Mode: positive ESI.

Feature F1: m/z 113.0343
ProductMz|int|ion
70.029|39.2|C3H4NO+ (loss of HNCO)
70.065|7.3|
72.937|10.7|
86.060|1.9|
90.948|4.3|
95.024|6.5|C4H3N2O+ (loss of H2O)
96.008|25.2|C4H2NO2+ (loss of NH3)
105.003|2.3|
113.034|100.0|C4H5N2O2+ (precursor)
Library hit: Uracil; C4H4N2O2; [M+H]+; O=c1cc[nH]c(=O)[nH]1. Observed at 19 s.

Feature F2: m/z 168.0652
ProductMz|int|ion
56.965|2.5|
70.065|2.2|C4H8N+ (loss of C4H2O3)
81.033|2.5|C5H5O+ (loss of C3H5NO2)
95.060|2.2|
96.044|34.9|C5H6NO+ (loss of C3H4O2)
98.060|7.1|C5H8NO+ (loss of C3H2O2)
121.028|4.9|C7H5O2+ (loss of CH5NO)
122.060|9.5|C7H8NO+ (loss of CH2O2)
124.039|10.1|C6H6NO2+ (loss of C2H4O)
125.070|2.5|
126.055|14.7|C6H8NO2+ (loss of C2H2O)
131.019|5.3|
138.055|38.1|C7H8NO2+ (loss of CH2O)
141.041|6.2|
144.958|2.6|
144.997|2.6|
145.035|2.2|
150.055|19.0|C8H8NO2+ (loss of H2O)
152.009|2.2|
152.070|2.3|
154.024|2.6|
168.065|100.0|C8H10NO3+ (precursor)
Composition C8H10NO3+; not identified further. Observed at 20 s.

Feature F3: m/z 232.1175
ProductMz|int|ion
55.055|5.8|C4H7+
70.065|9.1|C4H8N+
72.081|28.1|C4H10N+
84.081|18.9|C5H10N+
86.096|5.7|C5H12N+
87.031|8.8|
97.028|6.2|C5H5O2+
100.075|10.7|C5H10NO+
101.060|8.9|C5H9O2+
112.076|4.6|C6H10NO+
116.070|7.3|C5H10NO2+
118.086|5.5|C5H12NO2+
130.086|7.4|C6H12NO2+
131.058|18.9|
150.091|9.4|C9H12NO+ (loss of CH6O4)
168.102|28.8|C9H14NO2+ (loss of CH2O2 + H2O)
178.086|5.2|C10H12NO2+ (loss of 3 H2O)
186.112|100.0|C9H16NO3+ (loss of CH2O2)
196.096|16.9|C10H14NO3+ (loss of 2 H2O)
204.123|12.4|C9H18NO4+ (loss of CO)
214.107|44.0|C10H16NO4+ (loss of H2O)
232.118|70.0|C10H18NO5+ (precursor)
Composition C10H18NO5+; not identified further. Observed at 20 s.

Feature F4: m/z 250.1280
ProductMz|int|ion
72.081|15.9|
84.081|10.5|C5H10N+
97.028|6.3|C5H5O2+
100.076|10.7|C5H10NO+
101.060|12.8|
112.076|7.4|C6H10NO+
118.086|8.0|C5H12NO2+
130.086|5.4|C6H12NO2+
142.086|5.6|C7H12NO2+
150.091|5.0|C9H12NO+
168.102|5.0|C9H14NO2+ (loss of CH6O4)
178.086|7.9|C10H12NO2+ (loss of H8O4)
179.081|6.2|
186.112|21.5|C9H16NO3+ (loss of CH2O2 + H2O)
196.096|20.4|C10H14NO3+ (loss of 3 H2O)
204.123|6.8|
214.107|26.5|C10H16NO4+ (loss of 2 H2O)
232.118|100.0|C10H18NO5+ (loss of H2O)
233.121|6.0|
250.130|22.4|C10H20NO6+ (precursor)
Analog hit: a known compound | CC(CO)NC(C=O)C(O)C(O)C(O)CO | [M+H]+ | delta +12.0000 | +C. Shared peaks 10, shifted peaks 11. So [M+H]+ of C10H19NO6. The formula is firmer than the structure. Observed at 20 s.

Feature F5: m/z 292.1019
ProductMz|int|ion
70.065|26.0|C4H8N+
81.034|15.9|C5H5O+
84.081|100.0|C5H10N+
85.029|26.9|C4H5O2+
103.039|24.1|C4H7O3+
112.039|29.9|C5H6NO2+
121.028|27.1|C7H5O2+
123.044|15.5|C7H7O2+
126.055|19.0|C6H8NO2+
128.071|17.2|C6H10NO2+
130.050|22.0|C5H8NO3+
130.086|46.5|C6H12NO2+
150.055|18.7|C8H8NO2+
154.050|17.4|C7H8NO3+
167.034|22.3|C8H7O4+
196.061|16.4|C9H10NO4+ (loss of C2H8O4)
197.044|17.4|C9H9O5+ (loss of C2H9NO3)
214.072|31.1|C9H12NO5+ (loss of C2H6O3)
232.082|27.2|C9H14NO6+ (loss of C2H4O2)
274.091|19.5|C11H16NO7+ (loss of H2O)
274.128|15.6|
292.103|19.9|C11H18NO8+ (precursor)
Composition C11H18NO8+; not identified further. Observed at 21 s.

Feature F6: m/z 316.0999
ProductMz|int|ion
70.065|6.5|
83.010|2.3|C2H4NaO2+
84.081|9.0|
110.071|2.4|
113.020|3.2|C3H6NaO3+
121.028|1.4|
122.071|4.6|
129.102|3.3|
130.086|3.2|
148.036|2.9|C6H7NNaO2+
150.055|1.3|
151.039|3.3|
166.048|2.2|C6H9NNaO3+
178.049|2.3|
179.033|4.4|
196.060|2.7|
197.044|1.3|
208.058|8.0|C8H11NNaO4+
226.068|29.6|C8H13NNaO5+ (loss of C3H6O3)
244.078|22.3|C8H15NNaO6+ (loss of C3H4O2)
298.089|4.5|C11H17NNaO7+ (loss of H2O)
316.100|100.0|C11H19NNaO8+ (precursor)
Level 3: C11H19NO8 | [M+Na]+ | N-Acetylmuramic Acid or isomer | CC(=O)NC1C(O)OC(CO)C(O)C1OC(C)C(=O)O. Observed at 21 s.

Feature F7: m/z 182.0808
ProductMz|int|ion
87.044|16.8|
91.054|8.9|C7H7+ (loss of C2H5NO3)
96.044|20.2|
119.049|24.7|C8H7O+ (loss of CH5NO2)
123.044|40.5|C7H7O2+ (loss of C2H5NO)
136.075|100.0|C8H10NO+ (loss of CH2O2)
137.079|4.9|
147.044|19.1|C9H7O2+ (loss of H2O + NH3)
165.054|36.8|C9H9O3+ (loss of NH3)
182.081|21.7|C9H12NO3+ (precursor)
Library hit: Tyrosine; C9H11NO3; [M+H]+; NC(Cc1ccc(O)cc1)C(=O)O. Observed at 21 s.

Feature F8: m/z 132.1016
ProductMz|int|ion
58.066|5.3|C3H8N+ (loss of C3H6O2)
59.073|4.9|
61.011|8.4|
69.070|8.8|C5H9+ (loss of CH5NO2)
86.096|100.0|C5H12N+ (loss of CH2O2)
87.026|14.0|
123.079|5.6|
132.102|33.6|C6H14NO2+ (precursor)
Ion C6H14NO2+, likely [M+H]+ of C6H13NO2; structure open. Likely class: Carboxylic acids and derivatives. Observed at 21 s.
Possible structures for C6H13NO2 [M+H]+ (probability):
  Leucine, CC(C)CC(N)C(=O)O: 0.29
  Isoleucine, CCC(C)C(N)C(=O)O: 0.13
  Norleucine, CCCCC(N)C(=O)O: 0.03
  something else: 0.55

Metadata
Source: Mus musculus
MS platform: Q Exactive
Material: stool
Time: pre sleep deprivation
Treatment: MV
Sleep: ad libitum
Method: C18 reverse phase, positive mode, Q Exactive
Strain: C57BL/6N
Extract: methanol-water (1:1)
Latitude and longitude as deposited: 42.06 N, 87.67 W
Dataset: ONR Primary - Stool
Keywords: sleep, GNPS, ONR, Stool, Metabolomics
Accession: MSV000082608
